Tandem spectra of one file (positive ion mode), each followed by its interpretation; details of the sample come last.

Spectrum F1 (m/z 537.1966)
86.0967 (2), 104.1072 (25, C5H14NO+), 206.8942 (2), 216.9229 (7), 221.0187 (20), 280.0924 (100, C8H20NNaO6P+), 537.1988 (3, precursor)
ID: The ion is C16H40N2NaO12P2+. Likely class: Glycerophospholipids. Estimated probability 0.97.

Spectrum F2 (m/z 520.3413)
75.0347 (2), 104.1070 (10, C5H14NO+), 145.0273 (2), 184.0736 (100, C5H15NO4P+), 257.7694 (2), 303.1692 (2), 347.6678 (3), 433.7331 (3), 520.3383 (13, precursor)
ID: Level 3: LPC 18:2 | C26H50NO7P | [M+H]+.

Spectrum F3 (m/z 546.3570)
104.1073 (4, C5H14NO+), 130.0115 (2), 139.0358 (2), 165.1657 (3), 184.0738 (100, C5H15NO4P+), 191.2327 (2), 403.9586 (3), 463.4501 (3), 474.5048 (3), 541.4430 (2), 546.3507 (3, precursor)
ID: Lipid: LPC 20:3 (C28H52NO7P, [M+H]+).

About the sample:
Source: Homo sapiens
Instrument: Thermo Q Exactive Orbitrap
Study design: Lipidomics of prostate cancer 22Rv1 cells comparing control with two CRISPR knockouts of THEM6, a gene linked to treatment resistance and lipid homeostasis. Each cell line was extracted in three biological replicates with three technical injections each.
Sample metadata: extract: butanol-methanol 1:1; genotype: THEM6 knockout 2 (CRISPR); material: prostate cancer cells; strain: 22Rv1; chromatography: Reversed phase; Acquity CSH C18 (100 x 2.1mm, 1.7um)
Study: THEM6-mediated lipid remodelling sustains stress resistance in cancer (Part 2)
